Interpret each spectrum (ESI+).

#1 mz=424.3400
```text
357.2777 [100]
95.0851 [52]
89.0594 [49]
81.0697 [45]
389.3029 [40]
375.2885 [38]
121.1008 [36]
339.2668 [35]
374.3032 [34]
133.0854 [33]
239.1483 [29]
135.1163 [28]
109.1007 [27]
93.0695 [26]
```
Peaks explained: 357.2777 C24H37O2+, 95.0851 C7H11+, 81.0697 C6H9+. Ion formula C25H46NO4+; adduct and structure open. tR 647 s.

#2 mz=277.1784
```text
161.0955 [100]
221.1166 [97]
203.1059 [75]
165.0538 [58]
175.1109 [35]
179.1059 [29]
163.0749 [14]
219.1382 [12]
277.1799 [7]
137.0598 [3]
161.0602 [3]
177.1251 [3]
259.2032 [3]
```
Ion formula C17H25O3+; adduct and structure open. tR 621 s.

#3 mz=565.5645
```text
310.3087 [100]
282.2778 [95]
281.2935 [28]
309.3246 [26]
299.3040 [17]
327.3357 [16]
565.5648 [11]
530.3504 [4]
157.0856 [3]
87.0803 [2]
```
Fragment formulas: 310.3087 C20H40NO+, 309.3246 C20H41N2+, 282.2778 C18H36NO+, 281.2935 C18H37N2+. Ion formula C36H73N2O2+; adduct and structure open. Likely class: Fatty Acyls. tR 665 s.

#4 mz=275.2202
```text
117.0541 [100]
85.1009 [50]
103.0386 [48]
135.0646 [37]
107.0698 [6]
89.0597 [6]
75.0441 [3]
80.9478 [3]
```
C15H31O4+; most likely C15H30O4 as [M+H]+. No structure assigned. tR 644 s.

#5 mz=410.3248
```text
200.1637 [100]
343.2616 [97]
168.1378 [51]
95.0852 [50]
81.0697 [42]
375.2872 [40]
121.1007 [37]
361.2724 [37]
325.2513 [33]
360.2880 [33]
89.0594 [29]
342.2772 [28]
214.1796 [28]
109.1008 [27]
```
Ion formula C24H44NO4+; adduct and structure open. tR 635 s.

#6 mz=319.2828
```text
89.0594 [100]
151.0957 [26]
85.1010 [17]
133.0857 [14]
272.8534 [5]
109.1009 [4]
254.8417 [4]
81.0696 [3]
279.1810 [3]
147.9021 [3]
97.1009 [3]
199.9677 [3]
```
Ion formula C18H39O4+; adduct and structure open. Likely class: Organooxygen compounds. tR 655 s.

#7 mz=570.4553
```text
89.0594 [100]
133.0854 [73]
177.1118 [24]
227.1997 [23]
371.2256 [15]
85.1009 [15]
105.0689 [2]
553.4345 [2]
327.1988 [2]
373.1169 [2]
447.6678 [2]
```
C29H64NO9+; most likely C29H60O9 as [M+NH4]+. No structure assigned. Likely class: Organooxygen compounds. tR 657 s.
Ranked candidates for C29H60O9 [M+NH4]+: CCCCCCCCCCCC(C)OCCOCCOCCOCCOCCOCCOCCOCCO 26% | CCCCCCCCCCCCCOCCOCCOCCOCCOCCOCCOCCOCCO 14% | CCCCCCCCCCC(CC)OCCOCCOCCOCCOCCOCCOCCOCCO (in silico) 4% | CCCCCCC(CCCCCC)OCCOCCOCCOCCOCCOCCOCCOCCO (in silico) 3% | something else 53%

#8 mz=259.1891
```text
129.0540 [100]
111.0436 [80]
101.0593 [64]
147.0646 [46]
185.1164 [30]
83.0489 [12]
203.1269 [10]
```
dibutyladipate, C14H26O4, [M+H]+, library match (level 2). SMILES CCCCOC(=O)CCCCC(=O)OCCCC. Compound class: Lipids and lipid-like molecules / Fatty Acyls. tR 629 s.

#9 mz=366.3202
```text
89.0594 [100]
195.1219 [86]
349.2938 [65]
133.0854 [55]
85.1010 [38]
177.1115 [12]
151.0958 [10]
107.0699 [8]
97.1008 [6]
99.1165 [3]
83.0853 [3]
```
Main product ions: 349.2938 C19H41O5+, 195.1219 C8H19O5+, 151.0958 C6H15O4+, 107.0699 C4H11O3+, 97.1008 C7H13+, 85.1010 C6H13+. C19H44NO5+; most likely C19H40O5 as [M+NH4]+. No structure assigned. Likely class: Organooxygen compounds. tR 626 s.
Ranked candidates for C19H40O5 [M+NH4]+: 2-[2-[2-(2-undecoxyethoxy)ethoxy]ethoxy]ethanol, CCCCCCCCCCCOCCOCCOCCOCCO 49% | something else 51%

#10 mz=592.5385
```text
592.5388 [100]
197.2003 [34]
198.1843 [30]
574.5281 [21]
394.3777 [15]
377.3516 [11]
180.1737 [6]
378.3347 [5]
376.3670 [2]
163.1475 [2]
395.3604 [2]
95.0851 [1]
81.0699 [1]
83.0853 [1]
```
Best ion formula, uncertain: C36H70N3O3+. tR 652 s.
Ranked candidates for C36H69N3O3 [M+H]+: 1,14,27-triazacyclononatriacontane-2,15,28-trione, O=C1CCCCCCCCCCCNC(=O)CCCCCCCCCCCNC(=O)CCCCCCCCCCCN1 53% | something else 47%

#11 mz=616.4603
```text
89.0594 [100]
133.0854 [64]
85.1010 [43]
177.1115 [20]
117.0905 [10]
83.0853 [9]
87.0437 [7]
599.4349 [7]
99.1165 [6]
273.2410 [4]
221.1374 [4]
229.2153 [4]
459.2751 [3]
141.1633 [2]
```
Main product ions: 133.0854 C6H13O3+, 89.0594 C4H9O2+. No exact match. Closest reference: Polidocanol, CCCCCCCCCCCCOCCOCCOCCOCCOCCOCCOCCOCCOCCO ([M+NH4]+ 600.4681), shifted by +15.9949 (+O). 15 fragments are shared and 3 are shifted. Likely C30H62O11, observed as [M+NH4]+. Reads as an extra oxygen (hydroxylated or oxidized form). The scaffold is a hypothesis. tR 601 s.

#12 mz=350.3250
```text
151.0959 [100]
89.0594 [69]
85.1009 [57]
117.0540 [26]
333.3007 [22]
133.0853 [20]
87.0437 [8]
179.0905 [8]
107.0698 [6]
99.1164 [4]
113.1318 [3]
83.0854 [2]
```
Fragments: 151.0959 C6H15O4+, 117.0540 C5H9O3+, 107.0698 C4H11O3+, 99.1164 C7H15+, 87.0437 C4H7O2+, 85.1009 C6H13+. C19H44NO4+; most likely C19H40O4 as [M+NH4]+. No structure assigned. Likely class: Organooxygen compounds. tR 651 s.
Ranked candidates for C19H40O4 [M+NH4]+: 2-[2-(2-tridecoxyethoxy)ethoxy]ethanol, CCCCCCCCCCCCCOCCOCCOCCO 46% | 2-[2-[2-(11-methyldodecoxy)ethoxy]ethoxy]ethanol, CC(C)CCCCCCCCCCOCCOCCOCCO 5% | CCCCCCCCCCCCOCCCOCCOCCO (in silico) 3% | something else 46%

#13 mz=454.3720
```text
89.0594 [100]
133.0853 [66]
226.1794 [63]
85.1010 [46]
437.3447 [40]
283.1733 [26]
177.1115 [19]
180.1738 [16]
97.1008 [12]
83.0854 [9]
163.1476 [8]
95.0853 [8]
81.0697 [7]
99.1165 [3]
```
Ion formula C23H52NO7+; adduct and structure open. Likely class: Organooxygen compounds. tR 619 s.

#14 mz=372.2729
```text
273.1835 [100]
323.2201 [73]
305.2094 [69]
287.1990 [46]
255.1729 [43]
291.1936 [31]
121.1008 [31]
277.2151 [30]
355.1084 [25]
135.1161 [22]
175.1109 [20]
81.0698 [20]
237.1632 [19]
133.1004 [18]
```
Main product ions: 323.2201 C19H31O4+, 305.2094 C19H29O3+, 287.1990 C19H27O2+, 273.1835 C18H25O2+. C20H38NO5+; most likely C20H34O5 as [M+NH4]+. No structure assigned. tR 635 s.

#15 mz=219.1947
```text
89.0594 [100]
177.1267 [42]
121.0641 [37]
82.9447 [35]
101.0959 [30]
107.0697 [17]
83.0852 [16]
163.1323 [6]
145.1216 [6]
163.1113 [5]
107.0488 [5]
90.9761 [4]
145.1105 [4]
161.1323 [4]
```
Peaks explained: 107.0697 C4H11O3+, 101.0959 C6H13O+, 83.0852 C6H11+. C12H27O3+; most likely C12H26O3 as [M+H]+. No structure assigned. Likely class: Organooxygen compounds. tR 594 s.

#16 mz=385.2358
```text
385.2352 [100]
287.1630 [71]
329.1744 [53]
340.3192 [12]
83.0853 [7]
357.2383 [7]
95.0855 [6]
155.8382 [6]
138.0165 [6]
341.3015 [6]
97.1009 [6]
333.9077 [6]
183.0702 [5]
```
Ion formula C24H33O4+; adduct and structure open. tR 661 s.
Ranked candidates for C24H32O4 [M+H]+: CC(=O)Oc1c(C)c2c3c(c1OC(C)=O)C(C)CCC3C(C)CC2C=C(C)C 12% | something else 88%

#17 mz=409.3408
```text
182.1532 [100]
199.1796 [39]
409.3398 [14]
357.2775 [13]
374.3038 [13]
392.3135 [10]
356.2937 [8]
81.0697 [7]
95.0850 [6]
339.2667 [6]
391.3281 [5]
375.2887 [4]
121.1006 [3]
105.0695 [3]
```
Peaks explained: 199.1796 C11H23N2O+, 182.1532 C11H20NO+. Ion formula C24H45N2O3+; adduct and structure open. tR 591 s.

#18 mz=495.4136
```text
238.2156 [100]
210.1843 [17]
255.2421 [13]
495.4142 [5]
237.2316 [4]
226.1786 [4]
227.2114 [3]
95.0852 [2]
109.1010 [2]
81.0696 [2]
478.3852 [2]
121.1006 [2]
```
Best ion formula, uncertain: C29H55N2O4+. tR 643 s.

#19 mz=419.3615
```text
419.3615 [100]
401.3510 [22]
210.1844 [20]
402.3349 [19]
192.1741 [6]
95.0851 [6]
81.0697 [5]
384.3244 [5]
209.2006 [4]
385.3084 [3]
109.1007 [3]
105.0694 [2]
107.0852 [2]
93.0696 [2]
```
Fragments: 402.3349 C26H44NO2+, 401.3510 C26H45N2O+, 210.1844 C13H24NO+. Ion formula C26H47N2O2+; adduct and structure open. tR 627 s.

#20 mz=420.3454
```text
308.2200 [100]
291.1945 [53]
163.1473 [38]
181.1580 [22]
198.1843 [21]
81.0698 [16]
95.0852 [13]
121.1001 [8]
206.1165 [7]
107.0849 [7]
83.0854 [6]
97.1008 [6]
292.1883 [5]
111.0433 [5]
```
C26H46NO3+; most likely C26H45NO3 as [M+H]+. No structure assigned. tR 663 s.

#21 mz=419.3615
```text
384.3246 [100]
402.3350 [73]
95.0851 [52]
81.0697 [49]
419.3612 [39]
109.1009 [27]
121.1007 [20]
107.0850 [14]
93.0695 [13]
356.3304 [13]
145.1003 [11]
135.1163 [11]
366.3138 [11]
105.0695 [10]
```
Ion formula C26H47N2O2+; adduct and structure open. tR 649 s.

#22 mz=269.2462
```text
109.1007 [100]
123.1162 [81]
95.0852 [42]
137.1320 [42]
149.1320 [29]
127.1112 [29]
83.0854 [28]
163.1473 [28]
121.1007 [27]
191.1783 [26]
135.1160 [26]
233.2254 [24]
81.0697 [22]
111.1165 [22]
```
C17H33O2+; most likely C17H32O2 as [M+H]+. No structure assigned. tR 630 s.

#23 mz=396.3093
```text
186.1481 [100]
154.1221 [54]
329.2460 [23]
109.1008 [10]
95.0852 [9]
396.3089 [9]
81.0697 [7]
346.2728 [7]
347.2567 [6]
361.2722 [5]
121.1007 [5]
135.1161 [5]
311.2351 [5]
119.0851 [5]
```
Ion formula C23H42NO4+; adduct and structure open. tR 625 s.

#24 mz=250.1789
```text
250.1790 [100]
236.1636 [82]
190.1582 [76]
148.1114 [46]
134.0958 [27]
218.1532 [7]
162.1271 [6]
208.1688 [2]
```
C15H24NO2+; most likely C15H23NO2 as [M+H]+. No structure assigned. Likely class: Pyridines and derivatives. tR 607 s.

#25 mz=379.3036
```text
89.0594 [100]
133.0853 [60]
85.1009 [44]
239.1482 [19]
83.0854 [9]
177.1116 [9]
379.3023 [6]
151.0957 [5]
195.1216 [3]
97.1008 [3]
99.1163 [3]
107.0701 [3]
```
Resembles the [M+H]+ spectrum of Laureth-5 (CCCCCCCCCCCCOCCOCCOCCOCCOCCO, m/z 407.3367); the precursor differs by -C2H4. (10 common, 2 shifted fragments) So [M+H]+ of C20H42O6. Probably C2H4 fewer (chain two carbons shorter); the site is not known. The scaffold is a hypothesis. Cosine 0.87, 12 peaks. tR 606 s.

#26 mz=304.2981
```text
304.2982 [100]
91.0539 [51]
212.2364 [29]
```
Fragments: 212.2364 C14H30N+, 91.0539 C7H7+. Ion formula C21H38N+; adduct and structure open. Likely class: Benzene and substituted derivatives. tR 615 s.

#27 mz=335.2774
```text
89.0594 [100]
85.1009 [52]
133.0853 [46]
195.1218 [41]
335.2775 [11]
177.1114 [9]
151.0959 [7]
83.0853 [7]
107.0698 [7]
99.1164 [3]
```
Main product ions: 195.1218 C8H19O5+, 151.0959 C6H15O4+, 107.0698 C4H11O3+, 85.1009 C6H13+, 83.0853 C6H11+. Ion formula C18H39O5+; adduct and structure open. Likely class: Organooxygen compounds. tR 607 s.

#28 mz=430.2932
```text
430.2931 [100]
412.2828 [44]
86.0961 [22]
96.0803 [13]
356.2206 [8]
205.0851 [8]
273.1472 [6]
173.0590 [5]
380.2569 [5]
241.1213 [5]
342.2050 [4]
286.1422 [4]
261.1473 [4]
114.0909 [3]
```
Main product ions: 412.2828 C26H38NO3+, 356.2206 C22H30NO3+, 273.1472 C17H21O3+, 205.0851 C12H13O3+, 96.0803 C6H10N+, 86.0961 C5H12N+. Ion formula C26H40NO4+; adduct and structure open. tR 642 s.

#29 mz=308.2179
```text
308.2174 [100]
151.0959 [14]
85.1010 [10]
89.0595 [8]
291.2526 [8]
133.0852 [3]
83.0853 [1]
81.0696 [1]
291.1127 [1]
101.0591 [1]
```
C16H31NNaO3+; most likely C16H31NO3 as [M+Na]+. No structure assigned. Another ion of the same compound would help confirm this. tR 597 s.

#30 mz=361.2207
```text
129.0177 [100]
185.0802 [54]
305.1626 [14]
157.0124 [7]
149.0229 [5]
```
Fragments: 185.0802 C9H13O4+, 129.0177 C5H5O4+. Tributyl citrate, C18H32O7, [M+H]+, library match (level 2). SMILES CCCCOC(=O)CC(O)(CC(=O)OCCCC)C(=O)OCCCC. Belongs to Organic acids and derivatives > Carboxylic acids and derivatives. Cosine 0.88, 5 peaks. tR 647 s.

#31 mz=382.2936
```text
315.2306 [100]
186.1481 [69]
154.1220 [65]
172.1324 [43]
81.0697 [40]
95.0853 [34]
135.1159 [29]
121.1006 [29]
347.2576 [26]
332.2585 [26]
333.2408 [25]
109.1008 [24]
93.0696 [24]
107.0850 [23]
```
Ion formula C22H40NO4+; adduct and structure open. tR 611 s.

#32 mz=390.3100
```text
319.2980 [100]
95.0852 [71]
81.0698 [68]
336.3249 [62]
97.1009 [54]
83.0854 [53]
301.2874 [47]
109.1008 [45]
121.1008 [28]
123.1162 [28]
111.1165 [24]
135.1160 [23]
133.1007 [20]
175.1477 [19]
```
C23H40N3O2+ fits the precursor and fragments; [M+H]+ of C23H39N3O2. Structure not assigned. tR 664 s.

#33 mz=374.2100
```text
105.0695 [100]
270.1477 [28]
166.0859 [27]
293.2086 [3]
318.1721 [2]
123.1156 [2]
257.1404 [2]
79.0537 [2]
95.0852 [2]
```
C25H28NO2+; most likely C25H27NO2 as [M+H]+. No structure assigned. tR 646 s.

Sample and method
Source given for the study: environmental samples
MS platform: Q Exactive
Study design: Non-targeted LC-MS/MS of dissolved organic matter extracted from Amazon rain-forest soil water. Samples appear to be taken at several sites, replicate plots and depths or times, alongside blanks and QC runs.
Material: soil dissolved organic matter
Method: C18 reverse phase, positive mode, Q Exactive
Extract: solid phase extraction (PPL), methanol
Title: Soil DOM
MassIVE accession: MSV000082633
